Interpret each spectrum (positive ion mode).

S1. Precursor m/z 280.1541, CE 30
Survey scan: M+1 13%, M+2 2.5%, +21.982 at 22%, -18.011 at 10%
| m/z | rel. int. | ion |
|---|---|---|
| 67.054 | 4 | C5H7+ |
| 69.070 | 11 | C5H9+ |
| 81.070 | 11 | C6H9+ |
| 83.086 | 6 | C6H11+ |
| 86.096 | 100 | C5H12N+ |
| 93.070 | 4 |  |
| 95.086 | 12 | C7H11+ |
| 97.101 | 4 |  |
| 107.085 | 4 | C8H11+ |
| 109.101 | 8 | C8H13+ |
| 120.081 | 8 | C8H10N+ |
| 121.065 | 4 | C8H9O+ |
| 121.101 | 4 |  |
| 123.117 | 4 | C9H15+ |
| 132.102 | 21 | C6H14NO2+ |
| 135.117 | 5 | C10H15+ |
| 149.133 | 4 |  |
| 166.086 | 4 |  |
| 234.149 | 45 | C14H20NO2+ |
| 280.154 | 5 | C15H22NO4+ (precursor) |
Interpretation: The ion is C15H22NO4+. Likely class: Carboxylic acids and derivatives. tR 230 s.

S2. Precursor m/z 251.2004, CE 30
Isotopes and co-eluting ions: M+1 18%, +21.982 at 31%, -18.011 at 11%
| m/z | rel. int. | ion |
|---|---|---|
| 55.054 | 11 | C4H7+ |
| 67.054 | 31 | C5H7+ |
| 69.070 | 16 | C5H9+ |
| 79.054 | 11 | C6H7+ |
| 81.070 | 54 | C6H9+ |
| 83.085 | 18 | C6H11+ |
| 93.070 | 18 | C7H9+ |
| 95.085 | 86 | C7H11+ |
| 107.086 | 13 | C8H11+ |
| 109.101 | 49 | C8H13+ |
| 119.086 | 7 | C9H11+ |
| 121.101 | 22 | C9H13+ |
| 123.117 | 15 | C9H15+ |
| 133.101 | 13 | C10H13+ |
| 135.117 | 10 | C10H15+ |
| 137.133 | 7 | C10H17+ |
| 145.101 | 8 |  |
| 149.132 | 7 | C11H17+ |
| 159.117 | 7 |  |
| 215.180 | 14 | C16H23+ |
| 233.190 | 34 | C16H25O+ |
| 251.201 | 100 | C16H27O2+ (precursor) |
Interpretation: The ion is C16H27O2+. Likely class: Fatty Acyls. tR 231 s.

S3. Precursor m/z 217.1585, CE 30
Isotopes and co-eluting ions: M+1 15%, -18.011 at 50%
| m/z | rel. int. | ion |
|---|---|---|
| 67.054 | 6 | C5H7+ |
| 81.070 | 12 | C6H9+ |
| 91.054 | 16 | C7H7+ |
| 93.070 | 8 | C7H9+ |
| 95.086 | 12 | C7H11+ |
| 105.070 | 15 | C8H9+ |
| 107.086 | 7 | C8H11+ |
| 109.101 | 5 | C8H13+ |
| 117.070 | 38 | C9H9+ |
| 119.085 | 19 | C9H11+ |
| 121.101 | 11 | C9H13+ |
| 129.070 | 13 | C10H9+ |
| 131.086 | 35 | C10H11+ |
| 133.101 | 17 | C10H13+ |
| 135.117 | 7 | C10H15+ |
| 143.085 | 19 | C11H11+ |
| 147.117 | 7 | C11H15+ |
| 157.101 | 13 | C12H13+ |
| 161.133 | 6 | C12H17+ |
| 189.164 | 8 | C14H21+ |
| 199.148 | 26 | C15H19+ |
| 217.159 | 100 | C15H21O+ (precursor) |
Interpretation: The ion is C15H21O+. tR 233 s.

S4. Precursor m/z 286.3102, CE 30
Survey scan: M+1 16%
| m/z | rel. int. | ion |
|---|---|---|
| 57.070 | 1 | C4H9+ |
| 62.060 | 1 | C2H8NO+ |
| 71.086 | 1 | C5H11+ |
| 81.070 | 1 | C6H9+ |
| 95.086 | 1 | C7H11+ |
| 105.070 | 1 |  |
| 107.085 | 1 |  |
| 109.101 | 1 | C8H13+ |
| 121.101 | 1 |  |
| 133.102 | 1 |  |
| 174.185 | 3 | C10H24NO+ |
| 201.163 | 1 |  |
| 212.238 | 1 | C14H30N+ |
| 230.248 | 7 | C14H32NO+ |
| 231.252 | 1 |  |
| 251.202 | 2 |  |
| 286.311 | 100 | C18H40NO+ (precursor) |
Interpretation: The ion is C18H40NO+. tR 233 s.

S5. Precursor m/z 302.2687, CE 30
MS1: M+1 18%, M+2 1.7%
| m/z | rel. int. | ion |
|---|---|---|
| 60.044 | 100 | C2H6NO+ |
| 67.054 | 4 | C5H7+ |
| 81.070 | 5 | C6H9+ |
| 95.086 | 5 | C7H11+ |
| 109.101 | 3 | C8H13+ |
| 266.248 | 19 | C17H32NO+ |
| 284.259 | 21 | C17H34NO2+ |
| 302.269 | 64 | C17H36NO3+ (precursor) |
Interpretation: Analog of Cer 20:0;O3; mass difference -58.0419, -C3H6O. That gives C17H35NO3 ([M+H]+). The formula is firmer than the structure. tR 234 s.

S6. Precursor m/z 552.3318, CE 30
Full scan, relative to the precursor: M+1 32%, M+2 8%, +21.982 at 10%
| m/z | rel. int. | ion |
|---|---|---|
| 386.269 | 2 | C24H36NO3+ |
| 404.280 | 1 |  |
| 516.311 | 5 | C33H42NO4+ |
| 534.322 | 35 | C33H44NO5+ |
| 535.326 | 8 |  |
| 552.331 | 100 | C33H46NO6+ (precursor) |
Interpretation: Formula only (level 4): ion C33H46NO6+; adduct uncertain. tR 234 s.

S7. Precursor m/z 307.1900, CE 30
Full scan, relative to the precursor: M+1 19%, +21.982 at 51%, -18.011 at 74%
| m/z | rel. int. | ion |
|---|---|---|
| 55.054 | 21 | C4H7+ |
| 57.034 | 26 | C3H5O+ |
| 67.054 | 26 | C5H7+ |
| 69.070 | 50 | C5H9+ |
| 81.070 | 71 | C6H9+ |
| 83.086 | 36 | C6H11+ |
| 93.070 | 40 | C7H9+ |
| 95.086 | 72 | C7H11+ |
| 97.101 | 31 | C7H13+ |
| 107.086 | 37 | C8H11+ |
| 109.101 | 46 | C8H13+ |
| 119.085 | 22 | C9H11+ |
| 121.101 | 44 | C9H13+ |
| 123.117 | 27 | C9H15+ |
| 125.096 | 24 | C8H13O+ |
| 135.117 | 23 | C10H15+ |
| 137.133 | 27 | C10H17+ |
| 149.132 | 32 | C11H17+ |
| 159.081 | 27 | C11H11O+ |
| 271.169 | 26 | C18H23O2+ |
| 289.180 | 100 | C18H25O3+ |
| 307.189 | 81 | C18H27O4+ (precursor) |
Interpretation: Ion formula probably C18H27O4+. tR 235 s.

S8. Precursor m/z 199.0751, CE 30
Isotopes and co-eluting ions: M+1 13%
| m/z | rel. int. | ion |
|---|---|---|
| 55.018 | 2 | C3H3O+ |
| 115.054 | 4 | C9H7+ |
| 117.070 | 4 | C9H9+ |
| 128.062 | 8 | C10H8+• |
| 129.070 | 9 | C10H9+ |
| 131.049 | 9 | C9H7O+ |
| 131.085 | 3 |  |
| 133.029 | 2 | C8H5O2+ |
| 143.049 | 1 | C10H7O+ |
| 143.086 | 16 | C11H11+ |
| 152.062 | 2 | C12H8+• |
| 153.070 | 14 | C12H9+ |
| 154.077 | 3 | C12H10+• |
| 155.061 | 2 |  |
| 155.086 | 4 | C12H11+ |
| 157.065 | 7 | C11H9O+ |
| 157.101 | 5 |  |
| 159.044 | 8 | C10H7O2+ |
| 171.081 | 9 | C12H11O+ |
| 171.116 | 2 |  |
| 181.062 | 3 |  |
| 199.075 | 100 | C13H11O2+ (precursor) |
Interpretation: The ion is C13H11O2+. tR 236 s.

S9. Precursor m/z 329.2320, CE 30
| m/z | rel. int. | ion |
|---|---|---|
| 67.054 | 32 | C5H7+ |
| 69.070 | 37 | C5H9+ |
| 71.049 | 25 | C4H7O+ |
| 72.081 | 26 |  |
| 81.070 | 77 | C6H9+ |
| 83.086 | 29 | C6H11+ |
| 93.070 | 34 | C7H9+ |
| 95.085 | 74 | C7H11+ |
| 97.065 | 29 | C6H9O+ |
| 98.984 | 35 |  |
| 99.081 | 39 | C6H11O+ |
| 107.086 | 36 | C8H11+ |
| 109.101 | 43 | C8H13+ |
| 121.101 | 38 | C9H13+ |
| 125.096 | 51 | C8H13O+ |
| 133.101 | 30 | C10H13+ |
| 135.117 | 32 | C10H15+ |
| 149.132 | 25 | C11H17+ |
| 161.133 | 25 | C12H17+ |
| 275.201 | 65 | C18H27O2+ |
| 293.212 | 100 | C18H29O3+ |
| 311.223 | 40 | C18H31O4+ |
Interpretation: The ion is C18H33O5+. Likely class: Fatty Acyls. tR 238 s.

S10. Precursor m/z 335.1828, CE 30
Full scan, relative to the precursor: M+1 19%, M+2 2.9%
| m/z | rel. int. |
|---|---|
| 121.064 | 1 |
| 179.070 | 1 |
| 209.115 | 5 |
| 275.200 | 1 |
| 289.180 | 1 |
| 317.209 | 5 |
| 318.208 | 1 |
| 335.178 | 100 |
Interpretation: No annotation. tR 238 s.

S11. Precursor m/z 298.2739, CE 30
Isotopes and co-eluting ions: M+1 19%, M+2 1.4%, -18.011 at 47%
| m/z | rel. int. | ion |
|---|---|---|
| 55.054 | 3 |  |
| 56.050 | 3 |  |
| 57.070 | 3 |  |
| 60.044 | 81 | C2H6NO+ |
| 67.054 | 6 | C5H7+ |
| 69.070 | 5 | C5H9+ |
| 72.044 | 3 |  |
| 81.070 | 9 | C6H9+ |
| 83.086 | 4 | C6H11+ |
| 93.070 | 3 | C7H9+ |
| 95.085 | 9 | C7H11+ |
| 97.101 | 3 | C7H13+ |
| 107.086 | 3 | C8H11+ |
| 109.101 | 4 | C8H13+ |
| 121.101 | 3 |  |
| 133.101 | 2 |  |
| 250.253 | 4 |  |
| 262.253 | 5 |  |
| 268.264 | 4 |  |
| 280.264 | 30 | C18H34NO+ |
| 281.268 | 3 |  |
| 298.274 | 100 | C18H36NO2+ (precursor) |
Interpretation: Level 3: related to the [M+H]+ ion of a known compound, CCCCCCCCCCCCCCCC(=O)NCC(C)O, with -CH4 (-16.0313 Da). Likely C18H35NO2, observed as [M+H]+. Treat the relationship as a lead only. tR 239 s.

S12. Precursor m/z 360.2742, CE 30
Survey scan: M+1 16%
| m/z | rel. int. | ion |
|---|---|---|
| 60.044 | 27 |  |
| 67.054 | 36 | C5H7+ |
| 74.060 | 100 |  |
| 81.070 | 43 | C6H9+ |
| 83.086 | 27 | C6H11+ |
| 88.076 | 37 |  |
| 93.070 | 34 | C7H9+ |
| 95.086 | 40 | C7H11+ |
| 107.085 | 44 | C8H11+ |
| 109.101 | 59 | C8H13+ |
| 120.081 | 36 |  |
| 121.101 | 30 | C9H13+ |
| 133.101 | 25 | C10H13+ |
| 135.117 | 25 | C10H15+ |
| 147.117 | 24 | C11H15+ |
| 155.107 | 63 | C9H15O2+ |
| 166.087 | 29 | C9H12NO2+ |
| 187.132 | 45 | C10H19O3+ |
| 213.066 | 23 |  |
| 235.169 | 27 |  |
| 275.201 | 77 | C18H27O2+ |
| 343.227 | 59 |  |
Interpretation: The ion is C19H38NO5+. tR 239 s.

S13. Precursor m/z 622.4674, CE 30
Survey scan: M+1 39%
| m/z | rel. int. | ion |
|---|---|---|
| 280.263 | 9 | C18H34NO+ |
| 298.274 | 11 | C18H36NO2+ |
| 316.285 | 100 | C18H38NO3+ |
| 317.288 | 9 |  |
Interpretation: Ion formula probably C36H64NO7+. tR 240 s.

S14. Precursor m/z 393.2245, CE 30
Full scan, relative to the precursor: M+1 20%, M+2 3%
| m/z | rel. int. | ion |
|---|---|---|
| 195.099 | 4 | C9H16NaO3+ |
| 235.130 | 7 | C12H20NaO3+ |
| 275.162 | 7 | C15H24NaO3+ |
| 315.193 | 2 | C18H28NaO3+ |
| 333.204 | 41 | C18H30NaO4+ |
| 334.207 | 5 |  |
| 376.260 | 14 |  |
| 377.261 | 1 |  |
| 393.224 | 100 | C20H34NaO6+ (precursor) |
Interpretation: C20H34NaO6+; most likely C20H34O6 as [M+Na]+. No structure assigned. tR 240 s.

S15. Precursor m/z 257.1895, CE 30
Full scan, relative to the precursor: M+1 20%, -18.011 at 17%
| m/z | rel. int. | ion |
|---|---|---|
| 81.070 | 6 | C6H9+ |
| 95.086 | 7 | C7H11+ |
| 119.086 | 8 | C9H11+ |
| 121.101 | 35 | C9H13+ |
| 131.086 | 7 | C10H11+ |
| 135.081 | 10 | C9H11O+ |
| 145.101 | 15 | C11H13+ |
| 147.117 | 19 | C11H15+ |
| 157.101 | 14 | C12H13+ |
| 159.117 | 11 | C12H15+ |
| 165.127 | 9 | C11H17O+ |
| 171.117 | 7 | C13H15+ |
| 173.133 | 15 | C13H17+ |
| 175.112 | 6 | C12H15O+ |
| 183.117 | 7 | C14H15+ |
| 185.132 | 9 | C14H17+ |
| 197.133 | 6 | C15H17+ |
| 199.148 | 22 | C15H19+ |
| 213.164 | 8 | C16H21+ |
| 229.143 | 26 |  |
| 239.180 | 16 | C18H23+ |
| 257.190 | 100 | C18H25O+ (precursor) |
Interpretation: The ion is C18H25O+. tR 240 s.

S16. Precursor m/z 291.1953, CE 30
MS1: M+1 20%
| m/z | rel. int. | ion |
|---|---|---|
| 55.018 | 7 |  |
| 57.034 | 18 |  |
| 67.054 | 10 |  |
| 79.054 | 8 | C6H7+ |
| 81.070 | 15 | C6H9+ |
| 91.054 | 6 | C7H7+ |
| 93.070 | 11 | C7H9+ |
| 95.049 | 17 | C6H7O+ |
| 95.085 | 9 | C7H11+ |
| 105.070 | 7 | C8H9+ |
| 107.086 | 12 | C8H11+ |
| 109.065 | 49 | C7H9O+ |
| 119.086 | 9 | C9H11+ |
| 131.086 | 12 | C10H11+ |
| 135.081 | 100 | C9H11O+ |
| 145.101 | 11 | C11H13+ |
| 147.081 | 7 | C10H11O+ |
| 149.096 | 9 | C10H13O+ |
| 161.096 | 9 | C11H13O+ |
| 217.159 | 22 |  |
| 273.185 | 35 | C18H25O2+ |
| 291.196 | 93 | C18H27O3+ (precursor) |
Interpretation: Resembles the [M+H]+ spectrum of 8-[3-oxo-2-[(E)-pent-2-enyl]cyclopenten-1-yl]octanoic acid (CCC=CCC1=C(CCCCCCCC(=O)O)CCC1=O, m/z 293.2111); the precursor differs by -H2. Formula C18H26O3, [M+H]+. The formula is firmer than the structure. tR 241 s.

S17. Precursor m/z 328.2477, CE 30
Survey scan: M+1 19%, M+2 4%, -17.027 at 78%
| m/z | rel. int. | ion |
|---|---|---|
| 67.054 | 10 | C5H7+ |
| 69.070 | 10 | C5H9+ |
| 81.070 | 20 | C6H9+ |
| 83.086 | 12 | C6H11+ |
| 86.096 | 100 | C5H12N+ |
| 93.070 | 14 | C7H9+ |
| 95.086 | 27 | C7H11+ |
| 97.101 | 25 | C7H13+ |
| 98.984 | 16 |  |
| 105.070 | 11 | C8H9+ |
| 107.086 | 41 | C8H11+ |
| 109.101 | 11 | C8H13+ |
| 125.096 | 38 | C8H13O+ |
| 132.102 | 80 | C6H14NO2+ |
| 149.096 | 9 | C10H13O+ |
| 161.132 | 11 | C12H17+ |
| 171.102 | 34 | C9H15O3+ |
| 189.112 | 29 | C9H17O4+ |
| 257.190 | 12 | C18H25O+ |
| 275.201 | 76 | C18H27O2+ |
| 293.212 | 31 | C18H29O3+ |
| 310.239 | 12 |  |
Interpretation: The ion is C18H34NO4+. tR 241 s.

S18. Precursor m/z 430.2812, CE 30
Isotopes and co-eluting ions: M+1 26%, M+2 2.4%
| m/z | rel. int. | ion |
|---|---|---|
| 136.062 | 100 | C5H6N5+ |
| 277.216 | 3 |  |
| 412.270 | 4 |  |
| 430.282 | 54 | C23H36N5O3+ (precursor) |
Interpretation: Ion formula probably C23H36N5O3+. Another ion of the same compound would help confirm this. tR 242 s.

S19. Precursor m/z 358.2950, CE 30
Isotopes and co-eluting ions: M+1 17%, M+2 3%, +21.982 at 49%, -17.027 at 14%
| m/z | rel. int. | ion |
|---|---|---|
| 60.044 | 56 | C2H6NO+ |
| 62.060 | 100 | C2H8NO+ |
| 67.054 | 11 | C5H7+ |
| 74.060 | 11 | C3H8NO+ |
| 81.070 | 17 | C6H9+ |
| 84.044 | 15 | C4H6NO+ |
| 86.060 | 31 | C4H8NO+ |
| 93.070 | 9 | C7H9+ |
| 95.086 | 19 | C7H11+ |
| 102.055 | 35 | C4H8NO2+ |
| 109.101 | 11 | C8H13+ |
| 120.081 | 29 | C8H10N+ |
| 121.101 | 9 | C9H13+ |
| 262.254 | 11 | C18H32N+ |
| 280.264 | 11 | C18H34NO+ |
| 298.274 | 12 | C18H36NO2+ |
| 312.197 | 10 |  |
| 322.274 | 90 | C20H36NO2+ |
| 323.280 | 12 |  |
| 340.285 | 75 | C20H38NO3+ |
| 341.289 | 10 |  |
| 358.294 | 69 | C20H40NO4+ (precursor) |
Interpretation: The ion is C20H40NO4+. tR 242 s.

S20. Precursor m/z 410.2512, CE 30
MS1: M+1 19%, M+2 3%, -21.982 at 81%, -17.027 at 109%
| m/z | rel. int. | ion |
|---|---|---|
| 81.070 | 1 | C6H9+ |
| 95.085 | 1 | C7H11+ |
| 109.101 | 1 | C8H13+ |
| 121.101 | 1 | C9H13+ |
| 161.132 | 1 | C12H17+ |
| 335.219 | 4 | C18H32NaO4+ |
| 353.230 | 3 | C18H34NaO5+ |
| 410.250 | 100 | C20H37NNaO6+ (precursor) |
Interpretation: The ion is C20H37NNaO6+. Another ion of the same compound would help confirm this. tR 245 s.

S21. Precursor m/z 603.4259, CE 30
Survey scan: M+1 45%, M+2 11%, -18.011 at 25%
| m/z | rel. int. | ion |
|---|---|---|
| 71.049 | 58 | C4H7O+ |
| 81.070 | 28 | C6H9+ |
| 85.028 | 100 | C4H5O2+ |
| 95.085 | 46 | C7H11+ |
| 107.086 | 34 | C8H11+ |
| 109.101 | 37 | C8H13+ |
| 119.085 | 28 | C9H11+ |
| 121.101 | 36 | C9H13+ |
| 129.055 | 37 | C6H9O3+ |
| 135.117 | 36 | C10H15+ |
| 147.117 | 27 | C11H15+ |
| 149.132 | 35 | C11H17+ |
| 161.132 | 38 | C12H17+ |
| 175.148 | 30 | C13H19+ |
| 187.148 | 25 | C14H19+ |
| 189.163 | 37 | C14H21+ |
| 201.164 | 36 | C15H21+ |
| 421.347 | 82 | C30H45O+ |
| 439.357 | 67 | C30H47O2+ |
| 549.393 | 31 |  |
| 567.404 | 42 | C36H55O5+ |
| 585.417 | 49 |  |
Interpretation: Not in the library, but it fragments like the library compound (C=C(C(=O)CC(C)C1CCC2(C)C3CCC4C(C)(C(=O)OC5OC(C)C(O)C(O)C5O)C(O)CCC45CC35CCC12C)C(C)C) offset by -27.9949 = -CO. Ion C36H59O7+, neutral C36H58O7. The scaffold is a hypothesis. tR 246 s.

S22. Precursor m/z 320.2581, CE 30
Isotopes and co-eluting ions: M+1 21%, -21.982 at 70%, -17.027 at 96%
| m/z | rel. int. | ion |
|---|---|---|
| 60.044 | 100 | C2H6NO+ |
| 61.048 | 12 |  |
| 62.060 | 53 | C2H8NO+ |
| 67.054 | 10 | C5H7+ |
| 81.070 | 19 | C6H9+ |
| 83.085 | 10 | C6H11+ |
| 93.070 | 11 | C7H9+ |
| 95.086 | 15 | C7H11+ |
| 97.065 | 10 | C6H9O+ |
| 105.070 | 11 | C8H9+ |
| 107.086 | 13 | C8H11+ |
| 119.086 | 14 | C9H11+ |
| 121.101 | 10 | C9H13+ |
| 133.101 | 16 | C10H13+ |
| 147.117 | 13 | C11H15+ |
| 149.096 | 10 | C10H13O+ |
| 159.117 | 9 | C12H15+ |
| 205.159 | 11 | C14H21O+ |
| 275.201 | 77 | C18H27O2+ |
| 283.283 | 21 |  |
| 301.294 | 26 |  |
| 320.259 | 33 | C20H34NO2+ (precursor) |
Interpretation: [M+H]+ of NAE 18:4, C20H33NO2 (rule-based lipid annotation). tR 249 s.

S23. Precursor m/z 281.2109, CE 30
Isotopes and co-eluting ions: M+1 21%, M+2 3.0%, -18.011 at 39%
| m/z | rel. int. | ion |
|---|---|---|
| 55.054 | 33 | C4H7+ |
| 60.044 | 23 |  |
| 67.054 | 73 | C5H7+ |
| 69.070 | 52 | C5H9+ |
| 79.054 | 60 | C6H7+ |
| 81.070 | 100 | C6H9+ |
| 83.086 | 46 | C6H11+ |
| 91.054 | 33 | C7H7+ |
| 93.070 | 86 | C7H9+ |
| 95.086 | 97 | C7H11+ |
| 97.101 | 39 | C7H13+ |
| 105.070 | 26 | C8H9+ |
| 107.086 | 81 | C8H11+ |
| 109.101 | 52 | C8H13+ |
| 119.086 | 41 | C9H11+ |
| 121.101 | 97 | C9H13+ |
| 133.101 | 42 | C10H13+ |
| 135.081 | 26 | C9H11O+ |
| 135.117 | 34 | C10H15+ |
| 189.164 | 29 | C14H21+ |
| 199.148 | 27 | C15H19+ |
| 235.169 | 44 | C15H23O2+ |
Interpretation: The ion is C17H29O3+. tR 249 s.

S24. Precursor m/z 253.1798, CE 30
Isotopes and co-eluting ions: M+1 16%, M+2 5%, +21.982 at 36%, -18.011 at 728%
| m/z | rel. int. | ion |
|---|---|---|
| 55.054 | 26 | C4H7+ |
| 67.054 | 40 | C5H7+ |
| 69.070 | 58 | C5H9+ |
| 79.054 | 29 | C6H7+ |
| 81.070 | 86 | C6H9+ |
| 83.085 | 44 | C6H11+ |
| 91.054 | 29 | C7H7+ |
| 93.070 | 58 | C7H9+ |
| 95.086 | 67 | C7H11+ |
| 97.101 | 48 | C7H13+ |
| 107.086 | 53 | C8H11+ |
| 109.065 | 61 | C7H9O+ |
| 109.101 | 34 | C8H13+ |
| 117.070 | 24 | C9H9+ |
| 119.085 | 42 | C9H11+ |
| 121.101 | 64 | C9H13+ |
| 131.085 | 23 | C10H11+ |
| 133.101 | 45 | C10H13+ |
| 135.117 | 29 | C10H15+ |
| 189.164 | 26 | C14H21+ |
| 217.195 | 29 |  |
| 235.170 | 100 | C15H23O2+ |
Interpretation: The ion is C15H25O3+. tR 251 s.

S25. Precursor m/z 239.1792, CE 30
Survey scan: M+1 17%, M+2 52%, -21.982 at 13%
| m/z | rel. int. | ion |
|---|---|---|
| 67.054 | 7 | C5H7+ |
| 69.070 | 3 | C5H9+ |
| 81.070 | 10 | C6H9+ |
| 83.086 | 3 | C6H11+ |
| 95.085 | 6 | C7H11+ |
| 129.070 | 6 | C10H9+ |
| 133.101 | 2 | C10H13+ |
| 141.070 | 4 | C11H9+ |
| 143.086 | 4 | C11H11+ |
| 145.102 | 3 | C11H13+ |
| 147.117 | 2 | C11H15+ |
| 155.086 | 4 | C12H11+ |
| 157.101 | 13 | C12H13+ |
| 159.117 | 7 | C12H15+ |
| 169.101 | 10 | C13H13+ |
| 171.117 | 17 | C13H15+ |
| 173.133 | 2 | C13H17+ |
| 183.117 | 20 | C14H15+ |
| 193.122 | 3 |  |
| 197.133 | 21 | C15H17+ |
| 211.149 | 6 | C16H19+ |
| 239.180 | 100 | C18H23+ (precursor) |
Interpretation: The ion is C18H23+. tR 251 s.

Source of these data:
Sample origin: Medicago sativa (alfalfa silage)
Acquired on: Thermo Orbitrap Exploris 120
Sample: material: alfalfa silage; method: positive mode; treatment: no inoculation (water spray control); sample source: CK Silage; chromatography: Reversed phase; Phenomenex Kinetex HILIC (50 x 2.1 mm, 2.6 μm); factor: No inoculation
Study: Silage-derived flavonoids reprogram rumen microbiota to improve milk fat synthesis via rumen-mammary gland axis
